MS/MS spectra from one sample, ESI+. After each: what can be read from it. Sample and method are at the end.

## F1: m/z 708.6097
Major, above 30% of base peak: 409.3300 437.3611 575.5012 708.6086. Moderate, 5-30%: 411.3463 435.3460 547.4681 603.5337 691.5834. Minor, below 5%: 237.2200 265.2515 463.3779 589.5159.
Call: [M+NH4]+ of TG 40:2, C43H78O6 (rule-based lipid annotation). RT 8.9 min.
Fragment ions: 265.2515: C18H33O+; 409.3300: C25H45O4+; 411.3463: C25H47O4+; 435.3460: C27H47O4+; 437.3611: C27H49O4+; 575.5012: C37H67O4+; 603.5337: C39H71O4+; 691.5834: C43H79O6+ (NH3 lost); 708.6086: C43H82NO6+ (precursor)

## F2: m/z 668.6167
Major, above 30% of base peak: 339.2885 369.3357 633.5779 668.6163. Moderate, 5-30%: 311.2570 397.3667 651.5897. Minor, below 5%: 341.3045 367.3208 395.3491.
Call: DG 18:1_20:0, C41H78O5, [M+NH4]+; diacylglycerol by its class-specific fragments. RT 9.0 min.
Fragment ions: 311.2570: C19H35O3+; 339.2885: C21H39O3+; 369.3357: C23H45O3+; 397.3667: C25H49O3+; 633.5779: C41H77O4+ (H2O + NH3 lost); 651.5897: C41H79O5+ (NH3 lost); 668.6163: C41H82NO5+ (precursor)

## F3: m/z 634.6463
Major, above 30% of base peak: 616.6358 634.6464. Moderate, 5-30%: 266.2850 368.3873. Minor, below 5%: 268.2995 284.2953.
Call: Ion formula C42H84NO2+; adduct and structure open. Estimated probability 1.00. RT 9.0 min.
Fragment ions: 266.2850: C18H36N+; 268.2995: C18H38N+; 284.2953: C18H38NO+; 368.3873: C24H50NO+; 616.6358: C42H82NO+ (H2O lost); 634.6464: C42H84NO2+ (precursor)

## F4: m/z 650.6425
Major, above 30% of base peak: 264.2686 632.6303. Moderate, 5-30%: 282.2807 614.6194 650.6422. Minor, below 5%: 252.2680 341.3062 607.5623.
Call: Head-group and chain ions give ceramide: Cer 18:1;O2/24:0, C42H83NO3, [M+H]+. Double-bond positions are not determined. RT 9.0 min.
Fragment ions: 252.2680: C17H34N+; 264.2686: C18H34N+; 282.2807: C18H36NO+; 632.6303: C42H82NO2+ (H2O lost); 650.6422: C42H84NO3+ (precursor)

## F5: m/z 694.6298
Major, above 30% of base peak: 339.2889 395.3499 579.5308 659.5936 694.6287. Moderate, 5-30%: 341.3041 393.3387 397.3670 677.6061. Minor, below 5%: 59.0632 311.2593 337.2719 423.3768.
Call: Fragments are those of a diacylglycerol. Mass fits DG 18:1_22:1, C43H80O5, as [M+NH4]+. RT 9.0 min.
Fragment ions: 337.2719: C21H37O3+; 339.2889: C21H39O3+; 341.3041: C21H41O3+; 393.3387: C25H45O3+; 395.3499: C25H47O3+; 397.3670: C25H49O3+; 659.5936: C43H79O4+ (H2O + NH3 lost); 677.6061: C43H81O5+ (NH3 lost); 694.6287: C43H84NO5+ (precursor)

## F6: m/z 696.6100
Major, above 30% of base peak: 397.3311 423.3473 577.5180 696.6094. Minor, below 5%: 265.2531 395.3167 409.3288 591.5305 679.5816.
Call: Likely formula C42H78O6 ([M+NH4]+, ion C42H82NO6+). Class: Glycerolipids. Estimated probability 0.98. RT 9.1 min.
Fragment ions: 397.3311: C24H45O4+; 423.3473: C26H47O4+; 577.5180: C37H69O4+; 696.6094: C42H82NO6+ (precursor)

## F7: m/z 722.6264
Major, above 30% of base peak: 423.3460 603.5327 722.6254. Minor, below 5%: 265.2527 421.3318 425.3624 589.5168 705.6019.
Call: Likely formula C44H80O6 ([M+NH4]+, ion C44H84NO6+). Class: Glycerolipids. Estimated probability 0.99. RT 9.2 min.
Fragment ions: 423.3460: C26H47O4+; 603.5327: C39H71O4+; 722.6254: C44H84NO6+ (precursor)

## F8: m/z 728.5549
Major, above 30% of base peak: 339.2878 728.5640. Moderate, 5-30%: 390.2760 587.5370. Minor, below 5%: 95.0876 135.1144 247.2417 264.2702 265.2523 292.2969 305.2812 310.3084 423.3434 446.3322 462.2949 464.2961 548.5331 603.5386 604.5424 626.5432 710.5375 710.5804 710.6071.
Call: Likely formula C41H78NO7P ([M+H]+, ion C41H79NO7P+). Class: Glycerophospholipids. Estimated probability 0.97. RT 9.2 min.
Fragment ions: 339.2878: C21H39O3+; 390.2760: C20H41NO4P+; 587.5370: C39H71O3+; 603.5386: C39H71O4+; 604.5424: C35H75NO4P+; 728.5640: C41H79NO7P+ (precursor)

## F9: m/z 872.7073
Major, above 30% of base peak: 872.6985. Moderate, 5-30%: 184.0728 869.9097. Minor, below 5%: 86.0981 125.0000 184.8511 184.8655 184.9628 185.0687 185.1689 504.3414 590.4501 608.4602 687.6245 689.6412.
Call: Level 3: PC 42:1 | C50H98NO8P | [M+H]+. RT 9.2 min.
Fragment ions: 125.0000: C2H6O4P+; 184.0728: C5H15NO4P+

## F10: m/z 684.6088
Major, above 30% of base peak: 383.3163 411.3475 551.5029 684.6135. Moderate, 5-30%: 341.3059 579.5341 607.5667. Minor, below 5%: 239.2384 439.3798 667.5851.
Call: [M+NH4]+ of TG 38:0, C41H78O6 (rule-based lipid annotation). RT 9.3 min.
Fragment ions: 341.3059: C21H41O3+; 383.3163: C23H43O4+; 411.3475: C25H47O4+; 551.5029: C35H67O4+; 579.5341: C37H71O4+; 607.5667: C39H75O4+ (C2H7NO2 lost); 667.5851: C41H79O6+ (NH3 lost); 684.6135: C41H82NO6+ (precursor)

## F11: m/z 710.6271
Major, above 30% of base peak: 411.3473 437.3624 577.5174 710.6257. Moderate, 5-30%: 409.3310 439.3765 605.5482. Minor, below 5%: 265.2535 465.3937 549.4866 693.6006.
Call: Lipid: TG 40:1 (C43H80O6, [M+NH4]+). Sum composition; the individual chains are not resolved. RT 9.3 min.
Fragment ions: 409.3310: C25H45O4+; 411.3473: C25H47O4+; 437.3624: C27H49O4+; 439.3765: C27H51O4+; 549.4866: C35H65O4+; 577.5174: C37H69O4+; 605.5482: C39H73O4+; 710.6257: C43H84NO6+ (precursor)

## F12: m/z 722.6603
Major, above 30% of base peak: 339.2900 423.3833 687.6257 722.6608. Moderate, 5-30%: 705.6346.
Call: [M+NH4]+ of DG 18:1_24:1, C45H84O5 (rule-based lipid annotation). RT 9.4 min.
Fragment ions: 339.2900: C21H39O3+; 423.3833: C27H51O3+; 687.6257: C45H83O4+ (H2O + NH3 lost); 705.6346: C45H85O5+ (NH3 lost); 722.6608: C45H88NO5+ (precursor)

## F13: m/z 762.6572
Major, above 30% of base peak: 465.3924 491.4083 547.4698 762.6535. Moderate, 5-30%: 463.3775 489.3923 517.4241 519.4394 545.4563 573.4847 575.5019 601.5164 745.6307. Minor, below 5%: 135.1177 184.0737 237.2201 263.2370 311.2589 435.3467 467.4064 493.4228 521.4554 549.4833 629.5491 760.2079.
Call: Level 3: TG 44:3 | C47H84O6 | [M+NH4]+. RT 9.4 min.
Fragment ions: 311.2589: C19H35O3+; 463.3775: C29H51O4+; 465.3924: C29H53O4+; 489.3923: C31H53O4+; 491.4083: C31H55O4+; 493.4228: C31H57O4+; 517.4241: C33H57O4+; 519.4394: C33H59O4+; 521.4554: C33H61O4+; 545.4563: C35H61O4+; 547.4698: C35H63O4+; 573.4847: C37H65O4+; 575.5019: C37H67O4+; 601.5164: C39H69O4+; 629.5491: C41H73O4+; 745.6307: C47H85O6+ (NH3 lost); 762.6535: C47H88NO6+ (precursor)

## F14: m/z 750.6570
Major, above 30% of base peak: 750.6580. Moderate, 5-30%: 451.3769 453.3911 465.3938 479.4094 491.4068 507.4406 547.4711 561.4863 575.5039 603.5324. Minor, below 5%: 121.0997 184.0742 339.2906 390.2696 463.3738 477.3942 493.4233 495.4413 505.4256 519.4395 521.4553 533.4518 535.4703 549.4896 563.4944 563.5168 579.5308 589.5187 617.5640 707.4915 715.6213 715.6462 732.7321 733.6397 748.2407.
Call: triacylglycerol; TG 43:2; C46H84O6; [M+NH4]+. RT 9.4 min.
Fragment ions: 451.3769: C28H51O4+; 453.3911: C28H53O4+; 465.3938: C29H53O4+; 477.3942: C30H53O4+; 479.4094: C30H55O4+; 491.4068: C31H55O4+; 493.4233: C31H57O4+; 495.4413: C31H59O4+; 505.4256: C32H57O4+; 507.4406: C32H59O4+; 519.4395: C33H59O4+; 521.4553: C33H61O4+; 535.4703: C34H63O4+; 547.4711: C35H63O4+; 549.4896: C35H65O4+; 561.4863: C36H65O4+; 575.5039: C37H67O4+; 589.5187: C38H69O4+; 603.5324: C39H71O4+; 733.6397: C46H85O6+ (NH3 lost); 750.6580: C46H88NO6+ (precursor)

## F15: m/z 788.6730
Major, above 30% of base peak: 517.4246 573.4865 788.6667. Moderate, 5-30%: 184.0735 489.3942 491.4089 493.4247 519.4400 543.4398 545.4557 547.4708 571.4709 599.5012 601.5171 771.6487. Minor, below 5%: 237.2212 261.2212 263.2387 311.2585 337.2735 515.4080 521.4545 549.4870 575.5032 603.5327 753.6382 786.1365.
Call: triacylglycerol; TG 46:4; C49H86O6; [M+NH4]+. RT 9.5 min.
Fragment ions: 261.2212: C18H29O+; 311.2585: C19H35O3+; 337.2735: C21H37O3+; 489.3942: C31H53O4+; 491.4089: C31H55O4+; 493.4247: C31H57O4+; 515.4080: C33H55O4+; 517.4246: C33H57O4+; 519.4400: C33H59O4+; 543.4398: C35H59O4+; 545.4557: C35H61O4+; 547.4708: C35H63O4+; 549.4870: C35H65O4+; 571.4709: C37H63O4+; 573.4865: C37H65O4+; 575.5032: C37H67O4+; 599.5012: C39H67O4+; 601.5171: C39H69O4+; 603.5327: C39H71O4+; 753.6382: C49H85O5+ (H2O + NH3 lost); 771.6487: C49H87O6+ (NH3 lost)

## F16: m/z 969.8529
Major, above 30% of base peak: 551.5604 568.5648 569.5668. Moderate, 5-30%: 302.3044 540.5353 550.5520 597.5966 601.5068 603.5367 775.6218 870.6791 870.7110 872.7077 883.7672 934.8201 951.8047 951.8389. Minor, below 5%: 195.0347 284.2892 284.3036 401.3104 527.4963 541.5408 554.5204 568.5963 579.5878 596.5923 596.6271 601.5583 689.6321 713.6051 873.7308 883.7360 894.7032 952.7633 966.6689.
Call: No annotation. RT 9.5 min.

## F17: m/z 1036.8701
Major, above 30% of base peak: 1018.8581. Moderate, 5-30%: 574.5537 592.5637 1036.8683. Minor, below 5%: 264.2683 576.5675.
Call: Likely formula C62H117NO10 ([M+H]+, ion C62H118NO10+). Class: Sphingolipids. Estimated probability 0.98. RT 9.5 min.
Ranked candidates for C62H117NO10 [M+H]+: 0.30 CCCCCCC=CCCCCCCCCCC(=O)OC1C(OCC(NC(=O)C(O)CCCCCCCCCCCCCCCCCC)C(O)C=CCCCCCCCCCCCCC)OC(CO)C(O)C1O; 0.05 CCCCCCC=CCCCCCCCCCC(=O)OC1C(OCC(NC(=O)C(O)CCCCCCCCCCCCCCCCCCCC)C(O)C=CCCCCCCCCCCC)OC(CO)C(O)C1O; 0.65 none of these
Fragment ions: 264.2683: C18H34N+; 574.5537: C38H72NO2+; 592.5637: C38H74NO3+; 1018.8581: C62H116NO9+ (H2O lost); 1036.8683: C62H118NO10+ (precursor)

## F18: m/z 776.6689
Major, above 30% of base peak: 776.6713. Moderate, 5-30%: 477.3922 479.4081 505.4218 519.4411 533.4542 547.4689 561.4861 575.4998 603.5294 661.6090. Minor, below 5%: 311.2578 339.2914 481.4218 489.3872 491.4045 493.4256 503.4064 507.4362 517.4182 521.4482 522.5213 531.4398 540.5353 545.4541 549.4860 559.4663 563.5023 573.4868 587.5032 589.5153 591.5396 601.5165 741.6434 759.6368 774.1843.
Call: [M+NH4]+ of TG 45:3, C48H86O6 (rule-based lipid annotation). RT 9.5 min.
Fragment ions: 311.2578: C19H35O3+; 339.2914: C21H39O3+; 477.3922: C30H53O4+; 479.4081: C30H55O4+; 493.4256: C31H57O4+; 503.4064: C32H55O4+; 519.4411: C33H59O4+; 522.5213: C34H68NO2+; 531.4398: C34H59O4+; 533.4542: C34H61O4+; 540.5353: C34H70NO3+; 545.4541: C35H61O4+; 547.4689: C35H63O4+; 549.4860: C35H65O4+; 561.4861: C36H65O4+; 563.5023: C36H67O4+; 573.4868: C37H65O4+; 575.4998: C37H67O4+; 587.5032: C38H67O4+; 589.5153: C38H69O4+; 601.5165: C39H69O4+; 661.6090: C43H81O4+; 741.6434: C48H85O5+ (H2O + NH3 lost); 776.6713: C48H90NO6+ (precursor)

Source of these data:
Sample origin: Mus musculus
Study design: Male mice of three strains (BKS, BL6, BTBR) with wild-type or db/+ or ob/+ genotypes were fed a control diet or a 54% lard high-fat diet for about 32 weeks. Lipidomics of sciatic nerve was used to find lipid changes linked to diet-induced peripheral neuropathy.
This injection: genotype: ob/+ heterozygote; treatment: control diet; time: 36 weeks of age; method: QTOF positive mode; material: sciatic nerve; strain: BTBR
Dataset: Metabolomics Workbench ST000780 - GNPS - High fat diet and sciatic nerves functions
